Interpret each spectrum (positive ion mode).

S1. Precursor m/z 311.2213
81.070, 91 (C6H9+); 83.086, 28; 95.085, 21; 107.085, 35; 123.117, 290 (C9H15+); 125.096, 514 (C8H13O+)
141.127, 1000 (C9H17O+); 153.091, 57 (C9H13O2+); 171.102, 86 (C9H15O3+)
Annotation?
Tentative composition C18H31O4+. Confidence 0.78. Eluted at 10.2 min.

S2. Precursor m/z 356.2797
81.070, 126 (C6H9+); 93.070, 80 (C7H9+); 95.086, 130 (C7H11+); 100.112, 254; 101.116, 106; 107.086, 111 (C8H11+)
109.101, 116 (C8H13+); 113.096, 297 (C7H13O+); 121.101, 85 (C9H13+); 133.101, 95; 135.117, 78 (C10H15+); 139.112, 144 (C9H15O+)
141.127, 203 (C9H17O+); 195.138, 242 (C12H19O2+); 197.154, 78 (C12H21O2+); 209.153, 281 (C13H21O2+); 247.168, 89; 279.195, 1000 (C17H27O3+)
303.231, 151 (C20H31O2+); 307.189, 159; 321.242, 696 (C20H33O3+); 339.253, 381 (C20H35O4+)
What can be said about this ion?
The ion is C20H38NO4+. Confidence 1.00. Eluted at 10.2 min.

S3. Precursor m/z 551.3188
151.073, 9 (C7H12NaO2+); 167.104, 6; 195.099, 51 (C9H16NaO3+); 217.120, 6; 253.104, 27 (C11H18NaO5+); 277.177, 11 (C15H26NaO3+)
281.098, 8; 303.193, 24 (C17H28NaO3+); 317.173, 9 (C17H26NaO4+); 321.203, 165 (C17H30NaO4+); 323.146, 5; 335.182, 79 (C17H28NaO5+)
357.205, 6; 407.204, 23 (C20H32NaO7+); 425.214, 100 (C20H34NaO8+); 443.276, 18 (C25H40NaO5+); 447.234, 13 (C23H36NaO7+); 461.287, 91 (C25H42NaO6+)
533.308, 27 (C28H46NaO8+); 551.319, 1000 (precursor)
Identity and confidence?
C28H48NaO9+; most likely C28H48O9 as [M+Na]+. No structure assigned. Confidence 0.99. Eluted at 10.2 min.

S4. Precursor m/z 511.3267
81.070, 166 (C6H9+); 83.049, 107 (C5H7O+); 93.070, 133 (C7H9+); 95.049, 203 (C6H7O+); 95.086, 85 (C7H11+); 105.070, 93 (C8H9+)
107.086, 188 (C8H11+); 109.065, 168 (C7H9O+); 109.101, 1000 (C8H13+); 121.101, 106 (C9H13+); 123.117, 100 (C9H15+); 135.080, 76 (C9H11O+)
137.060, 109 (C8H9O2+); 141.091, 121 (C8H13O2+); 145.101, 106 (C11H13+); 151.112, 103 (C10H15O+); 159.117, 116 (C12H15+); 169.086, 139 (C9H13O3+)
183.117, 90 (C14H15+); 193.159, 142 (C13H21O+); 219.138, 71 (C14H19O2+); 229.123, 66 (C15H17O2+)
Best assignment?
C28H47O8+; most likely C28H46O8 as [M+H]+. No structure assigned. Confidence 0.93. Eluted at 10.2 min.

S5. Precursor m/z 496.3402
81.070, 21; 86.097, 166 (C5H12N+); 95.086, 28; 104.107, 858 (C5H14NO+); 107.086, 22; 125.000, 60 (C2H6O4P+)
184.073, 1000 (C5H15NO4P+); 313.274, 25; 478.330, 99 (C24H49NO6P+); 496.340, 217 (precursor)
Identity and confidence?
Lipid: LPC 16:0 (C24H50NO7P, [M+H]+). Eluted at 10.2 min.

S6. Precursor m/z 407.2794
81.070, 698 (C6H9+); 93.070, 511 (C7H9+); 95.049, 412 (C6H7O+); 95.085, 661 (C7H11+); 105.070, 497 (C8H9+); 107.086, 650 (C8H11+)
109.065, 441 (C7H9O+); 109.101, 1000 (C8H13+); 119.086, 680 (C9H11+); 121.101, 623 (C9H13+); 123.080, 403 (C8H11O+); 123.117, 374 (C9H15+)
131.086, 421 (C10H11+); 133.102, 481; 135.117, 369 (C10H15+); 145.101, 562 (C11H13+); 147.117, 365 (C11H15+); 157.101, 505 (C12H13+)
159.117, 497 (C12H15+); 161.096, 387 (C11H13O+); 171.116, 388 (C13H15+); 173.132, 399 (C13H17+)
What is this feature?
C24H39O5+; most likely C24H38O5 as [M+H]+. No structure assigned. Confidence 0.84. Eluted at 10.2 min.

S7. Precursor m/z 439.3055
81.070, 165 (C6H9+); 83.049, 105 (C5H7O+); 93.070, 140 (C7H9+); 95.049, 471 (C6H7O+); 95.085, 87 (C7H11+); 103.039, 64 (C4H7O3+)
105.070, 62 (C8H9+); 107.085, 103 (C8H11+); 109.065, 180 (C7H9O+); 109.101, 1000 (C8H13+); 121.101, 101 (C9H13+); 123.117, 100 (C9H15+)
135.117, 101 (C10H15+); 137.060, 245 (C8H9O2+); 141.091, 139 (C8H13O2+); 145.101, 73 (C11H13+); 151.112, 97 (C10H15O+); 159.117, 144 (C12H15+)
169.086, 398 (C9H13O3+); 177.127, 60 (C12H17O+); 193.159, 177 (C13H21O+); 219.138, 61 (C14H19O2+)
Best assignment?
The ion is C25H43O6+. Confidence 0.99. Eluted at 10.3 min.

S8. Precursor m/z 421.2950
81.070, 471 (C6H9+); 93.070, 316 (C7H9+); 95.049, 752 (C6H7O+); 95.085, 243 (C7H11+); 105.070, 212 (C8H9+); 107.085, 263 (C8H11+)
109.065, 292 (C7H9O+); 109.101, 1000 (C8H13+); 119.086, 141 (C9H11+); 121.101, 278 (C9H13+); 123.117, 436 (C9H15+); 133.101, 187
135.117, 298 (C10H15+); 137.060, 234 (C8H9O2+); 145.101, 337 (C11H13+); 147.117, 156 (C11H15+); 151.112, 448 (C10H15O+); 159.117, 391 (C12H15+)
169.086, 237 (C9H13O3+); 187.112, 166 (C13H15O+); 193.159, 302 (C13H21O+); 219.138, 334 (C14H19O2+)
Best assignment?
The ion is C25H41O5+. Confidence 1.00. Eluted at 10.3 min.

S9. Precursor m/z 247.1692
105.070, 108 (C8H9+); 107.085, 111 (C8H11+); 119.085, 100 (C9H11+); 131.086, 137 (C10H11+); 133.101, 98; 145.101, 238 (C11H13+)
149.096, 103 (C10H13O+); 159.117, 212 (C12H15+); 163.112, 89 (C11H15O+); 173.096, 154 (C12H13O+); 173.133, 166 (C13H17+); 178.099, 115 (C11H14O2+•)
187.112, 160 (C13H15O+); 187.148, 131 (C14H19+); 189.127, 103 (C13H17O+); 191.107, 118 (C12H15O2+); 201.164, 164 (C15H21+); 211.148, 98 (C16H19+)
215.143, 86 (C15H19O+); 219.174, 267 (C15H23O+); 229.159, 209 (C16H21O+); 247.169, 1000 (precursor)
What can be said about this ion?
The ion is C16H23O2+. Confidence 1.00. Eluted at 10.3 min.

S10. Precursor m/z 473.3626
81.070, 72 (C6H9+); 83.086, 55 (C6H11+); 93.070, 89 (C7H9+); 95.086, 99 (C7H11+); 97.101, 68 (C7H13+); 105.070, 50 (C8H9+)
107.085, 116 (C8H11+); 109.101, 113 (C8H13+); 119.085, 67 (C9H11+); 121.101, 78 (C9H13+); 133.101, 74; 135.117, 75 (C10H15+)
145.101, 62 (C11H13+); 147.117, 52 (C11H15+); 151.076, 50 (C9H11O2+); 159.117, 54 (C12H15+); 171.117, 56 (C13H15+); 175.112, 57 (C12H15O+)
259.170, 58 (C17H23O2+); 277.179, 228 (C17H25O3+); 455.353, 68 (C30H47O3+); 473.363, 1000 (precursor)
Which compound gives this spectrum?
The ion is C30H49O4+. Confidence 1.00. Eluted at 10.3 min.

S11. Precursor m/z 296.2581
79.054, 58 (C6H7+); 81.070, 427 (C6H9+); 83.086, 54 (C6H11+); 93.070, 106 (C7H9+); 95.085, 164 (C7H11+); 109.101, 70 (C8H13+)
121.101, 387 (C9H13+); 123.080, 128 (C8H11O+); 123.117, 245 (C9H15+); 135.117, 63 (C10H15+); 139.112, 150 (C9H15O+); 141.127, 1000 (C9H17O+)
156.138, 78 (C9H18NO+); 169.159, 95 (C11H21O+); 183.138, 479 (C11H19O2+); 195.174, 56 (C13H23O+); 233.226, 59 (C17H29+); 243.211, 61 (C18H27+)
251.237, 115 (C17H31O+); 261.221, 130 (C18H29O+); 279.231, 428 (C18H31O2+); 296.258, 185 (precursor)
Identity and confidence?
The ion is C18H34NO2+. Confidence 1.00. Eluted at 10.3 min.

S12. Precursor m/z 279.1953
81.070, 126 (C6H9+); 93.070, 93 (C7H9+); 95.086, 167 (C7H11+); 107.085, 115 (C8H11+); 119.086, 109 (C9H11+); 121.101, 106 (C9H13+)
131.086, 96 (C10H11+); 145.101, 199 (C11H13+); 149.096, 114 (C10H13O+); 159.117, 232 (C12H15+); 163.112, 101 (C11H15O+); 173.096, 92
173.132, 99 (C13H17+); 187.112, 106; 187.148, 102 (C14H19+); 191.107, 104 (C12H15O2+); 201.164, 228 (C15H21+); 219.141, 150
219.174, 843 (C15H23O+); 229.159, 294 (C16H21O+); 247.169, 1000 (C16H23O2+); 279.195, 206 (precursor)
What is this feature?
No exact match. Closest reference: Methyl jasmonate, CCC=CCC1C(=O)CCC1CC(=O)OC ([M+H]+ 225.1485), shifted by +54.0470 (+C4H6). 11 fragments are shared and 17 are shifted. That gives C17H26O3 ([M+H]+). The scaffold is a hypothesis. Eluted at 10.3 min.

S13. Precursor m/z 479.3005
81.070, 225 (C6H9+); 83.049, 401 (C5H7O+); 93.070, 208 (C7H9+); 95.086, 136 (C7H11+); 105.070, 146 (C8H9+); 107.086, 213 (C8H11+)
109.065, 169 (C7H9O+); 109.101, 1000 (C8H13+); 121.101, 176 (C9H13+); 123.117, 216 (C9H15+); 133.065, 148 (C9H9O+); 145.101, 348 (C11H13+)
147.080, 127 (C10H11O+); 151.112, 209 (C10H15O+); 159.117, 226 (C12H15+); 187.112, 156 (C13H15O+); 193.159, 431 (C13H21O+); 201.127, 129 (C14H17O+)
205.122, 215 (C13H17O2+); 229.122, 150 (C15H17O2+); 393.227, 145 (C22H33O6+); 461.290, 145 (C27H41O6+)
Best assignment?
The ion is C27H43O7+. Confidence 1.00. Eluted at 10.3 min.

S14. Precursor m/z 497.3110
81.070, 243 (C6H9+); 83.049, 378 (C5H7O+); 93.070, 259 (C7H9+); 95.086, 185 (C7H11+); 105.070, 164 (C8H9+); 107.086, 224 (C8H11+)
109.065, 219 (C7H9O+); 109.101, 1000 (C8H13+); 121.101, 192 (C9H13+); 123.117, 211 (C9H15+); 145.101, 380 (C11H13+); 147.080, 187 (C10H11O+)
151.112, 241 (C10H15O+); 159.117, 267 (C12H15+); 187.112, 220 (C13H15O+); 193.159, 478 (C13H21O+); 205.122, 240 (C13H17O2+); 229.122, 229 (C15H17O2+)
285.185, 232; 303.195, 246 (C19H27O3+); 393.228, 539 (C22H33O6+); 461.290, 562 (C27H41O6+)
What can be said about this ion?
The ion is C27H45O8+. Confidence 0.98. Eluted at 10.3 min.

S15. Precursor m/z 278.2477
79.054, 185 (C6H7+); 81.070, 990 (C6H9+); 93.070, 312 (C7H9+); 95.085, 1000 (C7H11+); 107.085, 312 (C8H11+); 109.101, 563 (C8H13+)
121.101, 388 (C9H13+); 123.117, 297 (C9H15+); 131.085, 181 (C10H11+); 135.117, 312 (C10H15+); 137.132, 181 (C10H17+); 145.101, 162 (C11H13+)
149.132, 281 (C11H17+); 159.117, 174; 161.133, 159 (C12H17+); 163.148, 310 (C12H19+); 173.132, 246; 177.164, 202 (C13H21+)
187.148, 157; 243.211, 515 (C18H27+); 261.221, 806 (C18H29O+); 278.247, 341 (precursor)
Which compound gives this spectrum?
The ion is C18H32NO+. Confidence 0.96. Eluted at 10.3 min.

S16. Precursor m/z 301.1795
81.070, 271 (C6H9+); 93.070, 166 (C7H9+); 95.085, 196 (C7H11+); 105.070, 209 (C8H9+); 107.086, 260 (C8H11+); 109.101, 222 (C8H13+)
119.086, 176 (C9H11+); 121.101, 203 (C9H13+); 133.101, 243; 145.101, 246 (C11H13+); 157.101, 210 (C12H13+); 159.117, 198 (C12H15+)
171.117, 210 (C13H15+); 173.133, 295 (C13H17+); 185.132, 176 (C14H17+); 223.148, 177 (C17H19+); 227.143, 238 (C16H19O+); 241.159, 295 (C17H21O+)
269.153, 316 (C18H21O2+); 283.169, 205 (C19H23O2+); 283.205, 277; 301.179, 1000 (precursor)
Best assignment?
The ion is C19H25O3+. Confidence 0.99. Eluted at 10.3 min.

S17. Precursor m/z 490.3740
86.096, 38 (C5H12N+); 95.085, 19; 104.107, 946 (C5H14NO+); 132.102, 174 (C6H14NO2+); 490.374, 1000 (precursor)
What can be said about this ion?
The ion is C26H52NO7+. Confidence 0.99. Eluted at 10.3 min.

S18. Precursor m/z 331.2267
93.070, 307 (C7H9+); 95.086, 341 (C7H11+); 107.086, 846 (C8H11+); 109.101, 275 (C8H13+); 119.085, 336 (C9H11+); 121.101, 380 (C9H13+)
133.101, 309; 135.080, 289 (C9H11O+); 145.101, 316 (C11H13+); 157.101, 283 (C12H13+); 159.117, 328 (C12H15+); 161.096, 283 (C11H13O+)
161.132, 279 (C12H17+); 171.117, 288 (C13H15+); 183.117, 270 (C14H15+); 197.133, 303 (C15H17+); 239.143, 272; 239.179, 265 (C18H23+)
257.190, 811 (C18H25O+); 299.163, 503; 299.200, 356 (C20H27O2+); 331.227, 1000 (precursor)
Best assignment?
The ion is C21H31O3+. Confidence 1.00. Eluted at 10.3 min.

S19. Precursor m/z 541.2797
81.070, 566 (C6H9+); 93.070, 689 (C7H9+); 95.049, 397 (C6H7O+); 95.085, 1000 (C7H11+); 99.044, 545 (C5H7O2+); 105.070, 535 (C8H9+)
107.086, 872 (C8H11+); 109.065, 593 (C7H9O+); 109.101, 558 (C8H13+); 119.086, 450 (C9H11+); 121.065, 430 (C8H9O+); 123.080, 502 (C8H11O+)
131.086, 470 (C10H11+); 133.101, 630; 145.101, 482 (C11H13+); 147.080, 503 (C10H11O+); 149.096, 635 (C10H13O+); 159.117, 260 (C12H15+)
161.096, 557 (C11H13O+); 173.096, 430 (C12H13O+); 185.097, 257 (C13H13O+); 307.132, 501 (C20H19O3+)
Annotation?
Tentative composition C31H41O8+. Confidence 0.84. Eluted at 10.3 min.

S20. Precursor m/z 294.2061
161.096, 434 (C11H13O+); 165.054, 229 (C9H9O3+); 175.112, 116 (C12H15O+); 179.106, 119 (C11H15O2+); 203.106, 455; 221.117, 1000 (C13H17O3+)
277.179, 23
What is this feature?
The ion is C17H28NO3+. Confidence 1.00. Eluted at 10.4 min.

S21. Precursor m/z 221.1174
105.070, 22; 133.101, 37; 137.060, 176 (C8H9O2+); 161.096, 751 (C11H13O+); 165.055, 1000 (C9H9O3+); 175.112, 174 (C12H15O+)
179.107, 825 (C11H15O2+); 193.122, 52 (C12H17O2+); 203.106, 165 (C13H15O2+); 221.117, 883 (precursor)
Which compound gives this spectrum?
The ion is C13H17O3+. Confidence 1.00. Eluted at 10.4 min.

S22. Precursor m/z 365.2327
81.070, 655 (C6H9+); 85.101, 662 (C6H13+); 93.070, 506 (C7H9+); 95.085, 610 (C7H11+); 107.086, 716 (C8H11+); 109.065, 571 (C7H9O+)
109.101, 596 (C8H13+); 119.085, 664 (C9H11+); 121.101, 675 (C9H13+); 133.101, 579; 135.080, 462 (C9H11O+); 145.101, 636 (C11H13+)
159.117, 588 (C12H15+); 173.132, 1000 (C13H17+); 197.081, 528 (C10H13O4+); 255.174, 586 (C18H23O+); 273.185, 536 (C18H25O2+); 283.169, 506 (C19H23O2+)
287.200, 529 (C19H27O2+); 315.195, 567 (C20H27O3+); 333.205, 546 (C20H29O4+); 365.232, 523 (precursor)
Which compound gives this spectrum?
The ion is C21H33O5+. Confidence 0.98. Eluted at 10.4 min.

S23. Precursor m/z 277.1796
81.070, 49 (C6H9+); 109.101, 41 (C8H13+); 111.044, 46 (C6H7O2+); 121.065, 31; 123.117, 111 (C9H15+); 133.101, 32
135.080, 36; 137.060, 74 (C8H9O2+); 151.112, 625 (C10H15O+); 161.060, 38; 161.096, 857 (C11H13O+); 163.075, 84 (C10H11O2+)
165.055, 473 (C9H9O3+); 175.112, 226 (C12H15O+); 179.107, 316 (C11H15O2+); 203.107, 582 (C13H15O2+); 217.159, 28; 219.138, 144 (C14H19O2+)
221.117, 1000 (C13H17O3+); 245.153, 27; 249.185, 40; 277.179, 169 (precursor)
What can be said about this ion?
The ion is C17H25O3+. Confidence 1.00. Eluted at 10.4 min.

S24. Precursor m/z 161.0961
79.054, 17 (C6H7+); 81.070, 7; 91.054, 54 (C7H7+); 93.070, 26 (C7H9+); 105.070, 266 (C8H9+); 107.085, 8
113.140, 5; 115.054, 7; 117.070, 10; 119.086, 100 (C9H11+); 121.065, 22 (C8H9O+); 128.062, 27 (C10H8+•)
131.085, 27 (C10H11+); 133.065, 33 (C9H9O+); 133.101, 213; 143.085, 40 (C11H11+); 146.073, 70 (C10H10O+•); 161.096, 1000 (precursor)
What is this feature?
The ion is C11H13O+. Confidence 1.00. Eluted at 10.4 min.

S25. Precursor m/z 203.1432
119.085, 25 (C9H11+); 143.085, 11; 145.101, 7; 155.085, 7; 156.093, 9; 157.101, 56 (C12H13+)
159.117, 11; 161.096, 10; 161.132, 24 (C12H17+); 170.109, 113 (C13H14+•); 185.132, 291 (C14H17+); 203.143, 1000 (precursor)
Which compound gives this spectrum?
The ion is C14H19O+. Confidence 1.00. Eluted at 10.4 min.

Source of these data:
Source given for the study: environmental samples
Mass spectrometer: Q Exactive
Material: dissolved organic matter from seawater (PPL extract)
Extract: solid phase extraction (PPL), methanol
Method: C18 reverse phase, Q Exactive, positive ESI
Study: Lab ETNP 2017 and 2018
Keywords: DOM, marine metabolomes
